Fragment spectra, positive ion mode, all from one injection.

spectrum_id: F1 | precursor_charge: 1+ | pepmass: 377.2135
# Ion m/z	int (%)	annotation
163.0723	40	C6H7N6+
177.0879	98	C7H9N6+
178.0921	3
207.0984	100	C8H11N6O+
208.1017	5
239.1246	13
253.1401	5
269.1351	21
283.1507	30	C11H19N6O3+
284.1535	2
301.1612	3	C11H21N6O4+
END
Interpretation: [M+H]+ of C14H28N6O6; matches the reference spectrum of COCN(CO)c1nc(N(COC)COC)nc(N(COC)COC)n1. It comes off at 261 s.

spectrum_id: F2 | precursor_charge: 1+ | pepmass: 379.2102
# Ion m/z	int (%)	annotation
95.0490	38	C6H7O+
95.0854	23	C7H11+
107.0853	16	C8H11+
119.0854	17	C9H11+
121.1010	18	C9H13+
123.0438	100	C7H7O2+
141.0544	24	C7H9O3+
145.1009	27	C11H13+
147.1165	27	C11H15+
175.1477	19	C13H19+
201.0908	27	C13H13O2+
201.1270	21	C14H17O+
203.1428	48	C14H19O+
215.1425	17	C15H19O+
221.1523	23	C14H21O2+
279.1734	25	C20H23O+
297.1840	49	C20H25O2+
307.1687	27	C21H23O2+
315.1943	24	C20H27O3+
325.1791	67	C21H25O3+
343.1896	97	C21H27O4+
361.1997	49	C21H29O5+
END
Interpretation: C21H31O6+; most likely C21H30O6 as [M+H]+. No structure assigned. It comes off at 276 s.

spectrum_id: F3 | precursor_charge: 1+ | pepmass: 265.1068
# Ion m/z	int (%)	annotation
83.0490	12	C5H7O+
135.0438	6	C8H7O2+
139.0387	53	C7H7O3+
143.0854	2
159.0801	3
171.0802	2
177.0907	5	C11H13O2+
187.0750	3
188.0828	4
191.1064	4	C12H15O2+
203.1063	100	C13H15O2+
204.1096	8
219.1010	8	C13H15O3+
247.0960	17	C14H15O4+
247.1680	2
265.1065	19	precursor
END
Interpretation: The ion is C14H17O5+. It comes off at 256 s.

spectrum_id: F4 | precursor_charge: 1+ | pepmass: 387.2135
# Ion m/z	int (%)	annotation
163.0362	3	C7H8NaO3+
247.1664	66	C14H24NaO2+
248.1698	6
387.2134	100	precursor
END
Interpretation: C21H32NaO5+; most likely C21H32O5 as [M+Na]+. No structure assigned. It comes off at 268 s.
Candidates for C21H32O5 [M+Na]+, with the chance of each: Talarolutin B, CC1CC(=O)C2=C(O1)OC1(C)CCC3C(C)(C)C(O)CC(O)C3(C)C1C2 22%; Tricycloalternarene 6a, CC(CCC(O)C(C)(C)O)C1=CCC2(C)OC3=C(CC12)C(=O)CCC3O 11%; Tricycloalternarene E, CC(CO)CCCC(C)C1=CCC2(C)OC3=C(CC12O)C(=O)C(O)CC3 11%; Tricycloalternarene 6b, CC(CCC(O)C(C)(C)O)C1=CCC2(C)OC3=C(CC12)C(=O)C(O)CC3 8%; not listed 48%

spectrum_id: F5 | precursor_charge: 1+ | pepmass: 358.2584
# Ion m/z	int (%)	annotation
57.0701	2
81.0699	1
84.0807	4	C5H10N+
85.0647	4	C5H9O+
101.0232	9	C4H5O3+
102.0912	4	C5H12NO+
123.1166	3	C9H15+
144.0654	3
145.0493	4	C6H9O4+
184.1693	3
201.1120	10	C10H17O4+
218.1384	16	C10H20NO4+
258.1696	71	C13H24NO4+
259.1729	6
358.2580	100	precursor
END
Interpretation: C19H36NO5+; most likely C19H35NO5 as [M+H]+. No structure assigned. It comes off at 223 s.
Candidates for C19H35NO5 [M+H]+, with the chance of each: CCCCOC(=O)CCC(=O)OCCN1C(C)(C)CC(O)CC1(C)C (in silico) 20%; CC(C)COC(=O)CCC(=O)OCCN1C(C)(C)CC(O)CC1(C)C (in silico) 3%; not listed 77%

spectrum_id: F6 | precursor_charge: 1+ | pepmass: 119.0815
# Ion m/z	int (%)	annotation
60.0446	100	C2H6NO+
61.0479	3
72.0807	3
91.0541	18
92.0494	5
119.0849	18
END
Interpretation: The ion is C4H11N2O2+. It comes off at 257 s.

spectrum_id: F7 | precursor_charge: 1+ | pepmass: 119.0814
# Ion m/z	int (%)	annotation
60.0445	100	C2H6NO+
61.0478	2
72.0806	3
91.0541	18
92.0493	7
117.0692	2
119.0851	31
END
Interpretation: The ion is C4H11N2O2+. It comes off at 240 s.

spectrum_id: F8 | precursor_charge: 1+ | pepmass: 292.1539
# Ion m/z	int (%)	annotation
95.0490	4	C6H7O+
95.0854	10	C7H11+
97.0647	4	C6H9O+
154.0860	12	C8H12NO2+
175.0751	7	C11H11O2+
180.0650	5	C9H10NO3+
198.0758	100	C9H12NO4+
199.0788	5
208.0965	3
219.0648	15	C12H11O4+
232.0962	7	C13H14NO3+
232.1328	6	C14H18NO2+
248.1277	17	C14H18NO3+
255.0648	5
256.0682	6
257.0808	5
273.0755	7
274.0789	14
274.1431	22	C16H20NO3+
275.0913	6
275.1996	4
292.1538	82	precursor
END
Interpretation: C16H22NO4+; most likely C16H21NO4 as [M+H]+. No structure assigned. It comes off at 252 s.

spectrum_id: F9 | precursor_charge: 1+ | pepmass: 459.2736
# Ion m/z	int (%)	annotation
85.0647	27	C5H9O+
95.0854	13	C7H11+
101.0597	12	C5H9O2+
113.0595	17	C6H9O2+
123.0803	17	C8H11O+
161.0959	13	C11H13O+
173.0959	11	C12H13O+
184.0966	12
263.1436	11
281.1536	18	C19H21O2+
283.1689	16	C19H23O2+
297.1809	12
299.1645	20	C19H23O3+
309.1843	17	C21H25O2+
311.1993	12	C21H27O2+
327.1952	15	C21H27O3+
405.2415	33	C27H33O3+
423.2517	88	C27H35O4+
424.2544	16
441.2623	100	C27H37O5+
442.2659	19
459.2746	81	precursor
END
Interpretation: The ion is C27H39O6+. It comes off at 235 s.

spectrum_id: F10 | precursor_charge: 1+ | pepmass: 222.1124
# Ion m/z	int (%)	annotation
58.0653	15	C3H8N+
67.0542	8	C5H7+
82.0650	44	C5H8N+
94.0650	14	C6H8N+
95.0491	15	C6H7O+
110.0599	50	C6H8NO+
111.0439	8	C6H7O2+
113.0595	16	C6H9O2+
119.0489	13	C8H7O+
119.0853	7	C9H11+
131.0855	7	C10H11+
138.0548	100	C7H8NO2+
148.1117	34	C10H14N+
162.0908	7	C10H12NO+
163.0385	9	C9H7O3+
176.1062	10	C11H14NO+
178.1223	18	C11H16NO+
181.0854	19	C10H13O3+
194.1173	92	C11H16NO2+
204.1012	9	C12H14NO2+
205.0854	12	C12H13O3+
222.1120	67	precursor
END
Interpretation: The ion is C12H16NO3+. It comes off at 228 s.

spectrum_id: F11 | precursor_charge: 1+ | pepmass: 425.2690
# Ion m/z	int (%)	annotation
67.0543	12	C5H7+
85.0647	49	C5H9O+
113.0595	28	C6H9O2+
161.0958	7	C11H13O+
164.0816	8
169.1009	10	C13H13+
173.0959	6	C12H13O+
183.1166	9	C14H15+
191.1063	9	C12H15O2+
195.1163	8	C15H15+
210.1397	10
221.1323	6	C17H17+
223.1476	21	C17H19+
247.1482	7	C19H19+
265.1583	29	C19H21O+
283.1688	100	C19H23O2+
284.1722	12
295.2046	8	C21H27O+
311.2000	8	C21H27O2+
389.2464	8	C27H33O2+
407.2568	14	C27H35O3+
425.2652	45	precursor
END
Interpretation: The ion is C27H37O4+. It comes off at 266 s.

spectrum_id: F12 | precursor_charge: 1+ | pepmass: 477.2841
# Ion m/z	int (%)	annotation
85.0647	21	C5H9O+
95.0490	12	C6H7O+
95.0854	14	C7H11+
109.0647	19	C7H9O+
113.0596	16	C6H9O2+
121.0646	19	C8H9O+
123.0803	13	C8H11O+
165.0908	16	C10H13O2+
179.1064	16	C11H15O2+
183.1162	18	C14H15+
225.1270	15	C16H17O+
263.1429	12
281.1534	20
293.1892	12
299.1636	25	C19H23O3+
311.2007	13	C21H27O2+
405.2417	21	C27H33O3+
423.2523	42	C27H35O4+
441.2625	58	C27H37O5+
459.2733	100	C27H39O6+
460.2783	16
477.2865	76	precursor
END
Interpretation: The ion is C27H41O7+. It comes off at 226 s.

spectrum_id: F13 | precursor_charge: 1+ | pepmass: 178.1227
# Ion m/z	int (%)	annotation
58.0653	13	C3H8N+
91.0541	21	C7H7+
92.0575	3
95.0489	2	C6H7O+
105.0698	9	C8H9+
107.0853	2	C8H11+
119.0490	29	C8H7O+
119.0854	4	C9H11+
122.0963	5	C8H12N+
133.0646	4	C9H9O+
133.1010	13	C10H13+
134.1046	3
135.1167	3	C10H15+
137.0599	2
147.0439	5
150.0910	3	C9H12NO+
151.0747	2
159.1165	3
160.0748	2
161.0595	5
161.0957	2	C11H13O+
178.1221	100	precursor
END
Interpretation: The ion is C11H16NO+. It comes off at 221 s.
Candidates for C11H16NO [M]+, with the chance of each: (2-formylphenyl)methyl-trimethylazanium, C[N+](C)(C)Cc1ccccc1C=O 16%; trimethyl(phenacyl)azanium, C[N+](C)(C)CC(=O)c1ccccc1 9%; (3-formylphenyl)methyl-trimethylazanium, C[N+](C)(C)Cc1cccc(C=O)c1 6%; not listed 69%

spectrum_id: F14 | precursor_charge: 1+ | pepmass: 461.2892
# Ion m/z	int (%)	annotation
67.0542	9	C5H7+
85.0646	32	C5H9O+
95.0490	9	C6H7O+
113.0595	23	C6H9O2+
121.0645	11	C8H9O+
123.0803	10	C8H11O+
133.1010	10	C10H13+
161.0958	10	C11H13O+
227.1426	9	C16H19O+
265.1583	30
283.1688	42	C19H23O2+
284.1721	11
295.2045	12	C21H27O+
301.1792	27	C19H25O3+
313.2156	11	C21H29O2+
385.2363	10	C24H33O4+
389.2471	12	C27H33O2+
407.2570	38	C27H35O3+
425.2673	45	C27H37O4+
443.2779	61	C27H39O5+
444.2813	11
461.2896	100	precursor
END
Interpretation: The ion is C27H41O6+. It comes off at 259 s.

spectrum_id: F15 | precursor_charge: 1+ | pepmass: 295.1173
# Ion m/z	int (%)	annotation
95.0853	7	C7H11+
121.0282	100	C7H5O2+
122.0316	11
153.0543	5	C8H9O3+
157.0493	10	C7H9O4+
176.0786	4
177.0539	6	C10H9O3+
189.0909	6	C12H13O2+
203.1066	12	C13H15O2+
205.0489	8	C11H9O4+
207.0652	6	C11H11O4+
215.1064	6	C14H15O2+
219.0646	6	C12H11O4+
220.0680	8
231.1013	18	C14H15O3+
233.0807	6	C13H13O4+
233.1162	5	C14H17O3+
235.0598	19	C12H11O5+
249.0657	12
259.0963	22	C15H15O4+
276.2024	4
277.1050	9
END
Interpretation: C15H19O6+; most likely C15H18O6 as [M+H]+. No structure assigned. It comes off at 252 s.
Candidates for C15H18O6 [M+H]+, with the chance of each: 3-(2,4-dihydroxypentyl)-8-hydroxy-6-methoxyisochromen-1-one, COc1cc(O)c2c(=O)oc(CC(O)CC(C)O)cc2c1 7%; diversonol, Cc1cc(O)c2c(c1)OC1(C)C(O)CCC(O)C1(O)C2=O 3%; not listed 90%

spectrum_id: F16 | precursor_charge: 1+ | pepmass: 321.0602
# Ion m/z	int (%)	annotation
81.0697	8
84.0807	4
95.0855	3
123.1167	13
143.0939	9
145.0497	5
154.0859	4
184.1327	4
202.1074	11
203.0698	7	C12H11O3+
216.1226	6
231.0648	89	C13H11O4+
232.0681	6
250.1532	3
257.0443	29	C14H9O5+
258.1703	3
259.0601	10	C14H11O5+
275.0544	11	C14H11O6+
277.0699	9	C14H13O6+
303.0493	100	C15H11O7+
303.1582	7
304.0521	9
END
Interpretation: C15H13O8+; most likely C15H12O8 as [M+H]+. No structure assigned. Class: Benzene and substituted derivatives. It comes off at 222 s.
Candidates for C15H12O8 [M+H]+, with the chance of each: alternarian acid, COc1cc(O)c(C(=O)O)c(-c2c(C)cc(C(=O)O)oc2=O)c1 30%; Alternatain B, COc1cc(O)c(C(=O)O)c(-c2cc(=O)oc(C(=O)O)c2C)c1 7%; COc1cc(O)c(C(=O)O)c(-c2c(C)cc(=O)oc2C(=O)O)c1 4%; COc1cc(O)cc(-c2c(C)cc(C(=O)O)oc2=O)c1C(=O)O 4%; COc1cc(O)c2c(=O)oc(C(=O)O)c(C(C)=CC(=O)O)c2c1 3%; not listed 52%

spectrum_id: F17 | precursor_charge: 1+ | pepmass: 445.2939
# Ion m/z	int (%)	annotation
81.0698	8	C6H9+
85.0647	12	C5H9O+
109.0648	7	C7H9O+
113.0594	8	C6H9O2+
121.0646	8	C8H9O+
123.0804	9	C8H11O+
149.0231	12	C8H5O3+
179.1067	6	C11H15O2+
249.1634	46
250.1676	8
252.1503	8
267.1740	100	C19H23O+
268.1775	13
285.1845	18	C19H25O2+
369.2413	7	C24H33O3+
391.2624	6	C27H35O2+
408.2606	11
409.2720	18	C27H37O3+
426.2716	10
427.2834	48	C27H39O4+
428.2871	8
445.2932	42	precursor
END
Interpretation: The ion is C27H41O5+. It comes off at 259 s.

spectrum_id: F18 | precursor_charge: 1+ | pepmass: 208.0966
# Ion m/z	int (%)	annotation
55.0545	29	C4H7+
59.0493	6	C3H7O+
80.0494	17	C5H6N+
83.0490	15	C5H7O+
84.9596	14
94.0650	4	C6H8N+
101.0596	62	C5H9O2+
108.0442	100	C6H6NO+
109.0476	3
120.0806	32	C8H10N+
122.0599	32	C7H8NO+
125.9860	4
134.0963	5	C9H12N+
143.9966	5
148.0754	17	C9H10NO+
150.0911	23	C9H12NO+
162.0910	23	C10H12NO+
178.0857	2
180.1016	70	C10H14NO2+
181.1053	4
190.0858	3
208.0965	63	precursor
END
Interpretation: The ion is C11H14NO3+. It comes off at 234 s.

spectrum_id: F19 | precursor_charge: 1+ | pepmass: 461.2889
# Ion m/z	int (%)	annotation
67.0542	11	C5H7+
85.0647	45	C5H9O+
95.0489	12	C6H7O+
113.0595	35	C6H9O2+
121.0645	14	C8H9O+
123.0802	13	C8H11O+
173.0958	13	C12H13O+
223.1476	27	C17H19+
227.1427	13	C16H19O+
265.1583	54
283.1688	100	C19H23O2+
284.1721	12
285.1845	14	C19H25O2+
295.2047	17	C21H27O+
301.1792	36	C19H25O3+
367.2253	13	C24H31O3+
389.2464	15	C27H33O2+
407.2571	47	C27H35O3+
425.2674	58	C27H37O4+
443.2781	72	C27H39O5+
444.2813	14
461.2900	87	precursor
END
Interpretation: The ion is C27H41O6+. It comes off at 269 s.

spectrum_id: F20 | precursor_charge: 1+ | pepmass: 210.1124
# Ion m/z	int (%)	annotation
120.0805	3
136.1119	2
150.0911	12	C9H12NO+
164.1067	100	C10H14NO+
165.1101	5
182.1173	15	C10H16NO2+
210.1121	2	precursor
END
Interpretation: The ion is C11H16NO3+. It comes off at 228 s.

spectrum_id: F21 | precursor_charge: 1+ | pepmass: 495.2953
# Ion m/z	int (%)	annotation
67.0543	21	C5H7+
85.0647	99	C5H9O+
95.0493	18	C6H7O+
113.0595	80	C6H9O2+
123.0802	26	C8H11O+
177.0888	19
221.1331	25	C17H17+
263.1431	19	C19H19O+
271.1706	18
281.1530	40
293.1895	19
299.1639	64
311.2006	42
317.1724	37
329.2116	19	C21H29O3+
405.2422	23	C27H33O3+
419.2424	22	C24H35O6+
423.2526	40	C27H35O4+
441.2613	44
459.2723	49	C27H39O6+
477.2841	100	C27H41O7+
495.2954	82	precursor
END
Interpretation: C27H43O8+; most likely C27H42O8 as [M+H]+. No structure assigned. It comes off at 236 s.

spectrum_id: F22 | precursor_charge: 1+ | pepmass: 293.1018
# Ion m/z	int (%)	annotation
197.0595	2
198.0671	2
201.0908	6
211.0752	3
213.0907	6	C14H13O2+
215.0698	3
225.0546	2
229.0856	17	C14H13O3+
231.1012	2	C14H15O3+
233.0804	3
239.0698	7	C15H11O3+
257.0804	100	C15H13O4+
258.0839	8
275.0910	34	C15H15O5+
276.0943	3
293.1007	3	precursor
END
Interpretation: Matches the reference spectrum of Altenuene. Formula C15H16O6, ion [M+H]+, structure COc1cc(O)c2c(c1)C1=CC(O)C(O)CC1(C)OC2=O. It comes off at 230 s.

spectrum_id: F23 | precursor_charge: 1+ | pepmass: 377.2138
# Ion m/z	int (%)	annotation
163.0724	43	C6H7N6+
177.0880	96	C7H9N6+
178.0922	4
207.0986	100	C8H11N6O+
208.1018	5
239.1247	15
253.1403	5
269.1353	22
283.1509	30	C11H19N6O3+
284.1539	3
301.1613	3	C11H21N6O4+
315.1774	2
337.1591	3
END
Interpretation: [M+H]+ of C14H28N6O6; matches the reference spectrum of COCN(CO)c1nc(N(COC)COC)nc(N(COC)COC)n1. It comes off at 230 s.

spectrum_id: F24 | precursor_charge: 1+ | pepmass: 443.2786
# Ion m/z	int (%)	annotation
67.0534	7	C5H7+
85.0636	17
95.0490	8	C6H7O+
95.0854	6	C7H11+
113.0594	14	C6H9O2+
121.0647	7	C8H9O+
123.0802	9	C8H11O+
145.1009	7	C11H13+
223.1477	13	C17H19+
237.1638	9	C18H21+
253.1581	7	C18H21O+
265.1584	20	C19H21O+
273.1849	13	C18H25O2+
283.1687	100	C19H23O2+
284.1723	13
301.1793	33	C19H25O3+
311.1993	8	C21H27O2+
329.2105	7	C21H29O3+
407.2586	16	C27H35O3+
425.2699	48
426.2724	9
443.2804	51	precursor
END
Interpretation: The ion is C27H39O5+. Class: Steroids and steroid derivatives. It comes off at 243 s.

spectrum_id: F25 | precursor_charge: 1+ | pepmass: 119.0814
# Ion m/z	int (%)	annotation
60.0446	100	C2H6NO+
72.0807	4
91.0541	17
92.0493	7
119.0848	14
END
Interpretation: The ion is C4H11N2O2+. It comes off at 219 s.

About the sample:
Source: Alternaria
Acquired on: Q Exactive
Time: 3 weeks
Extract: ethyl acetate
Method: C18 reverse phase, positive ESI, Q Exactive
Material: fungal culture extract
Data set: Chemical and Genetic Fungal Diversity
